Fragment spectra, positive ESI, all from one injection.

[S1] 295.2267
dominant [>70%]: m/z 81.071 [C6H9+], 95.086 [C7H11+], 99.045 [C5H7O2+ (C13H24O lost)], 277.216
major [30-70%]: m/z 57.071 [C4H9+], 85.065 [C5H9O+], 93.070 [C7H9+], 95.050 [C6H7O+], 107.086 [C8H11+ (C10H20O3 lost)], 121.101 [C9H13+ (C9H18O3 lost)]
-> Ion formula C18H31O3+; adduct and structure open. Estimated probability 1.00. Retention time: 3.4 min.

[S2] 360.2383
dominant [>70%]: m/z 95.050 [C6H7O+], 97.065 [C6H9O+], 99.045 [C5H7O2+]
major [30-70%]: m/z 81.070 [C6H9+], 93.070 [C7H9+], 95.086 [C7H11+], 113.060 [C6H9O2+], 123.081 [C8H11O+], 137.096 [C9H13O+], 289.180
-> Likely formula C18H30O6 ([M+NH4]+, ion C18H34NO6+). Estimated probability 0.99. Retention time: 3.4 min.

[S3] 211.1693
dominant [>70%]: m/z 81.071 [C6H9+ (C7H14O2 lost)], 95.086 [C7H11+ (C6H12O2 lost)]
major [30-70%]: m/z 67.055 [C5H7+ (C8H16O2 lost)], 71.050 [C4H7O+ (C9H16O lost)], 93.070 [C7H9+ (C6H14O2 lost)], 99.045 [C5H7O2+ (C8H16 lost)], 109.102 [C8H13+ (C5H10O2 lost)], 135.117 [C10H15+ (C3H8O2 lost)], 149.133 [C11H17+ (C2H6O2 lost)], 195.138 [C12H19O2+ (CH4 lost)]
-> Likely formula C13H22O2 ([M+H]+, ion C13H23O2+). Estimated probability 0.81. Retention time: 3.3 min.

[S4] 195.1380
dominant [>70%]: m/z 85.065 [C5H9O+ (C7H10O lost)], 97.065 [C6H9O+ (C6H10O lost)], 113.964, 137.096 [C9H13O+ (C3H6O lost)], 172.977
major [30-70%]: m/z 57.071 [C4H9+ (C8H10O2 lost)], 71.050 [C4H7O+ (C8H12O lost)], 81.070 [C6H9+ (C6H10O2 lost)], 95.086 [C7H11+ (C5H8O2 lost)], 149.962
-> Ion formula C12H19O2+; adduct and structure open. Estimated probability 0.96. May be an in-source fragment of S3. Retention time: 3.3 min.

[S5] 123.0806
dominant [>70%]: m/z 79.019 [C5H3O+ (C3H8 lost)]
major [30-70%]: m/z 88.024, 123.081 [C8H11O+ precursor]
minor [10-30%]: m/z 56.966, 70.013, 81.071 [C6H9+ (C2H2O lost)]
trace [<10%]: m/z 67.055 [C5H7+ (C3H4O lost)], 80.035, 95.086, 100.025
-> Likely formula C8H10O ([M+H]+, ion C8H11O+). Estimated probability 0.99. Retention time: 3.4 min.

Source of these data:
Acquired on: Q Exactive
Study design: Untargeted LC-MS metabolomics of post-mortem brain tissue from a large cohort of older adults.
Sample: run type: blank
Data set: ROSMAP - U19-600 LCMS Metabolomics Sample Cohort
Keywords: brain
Accession: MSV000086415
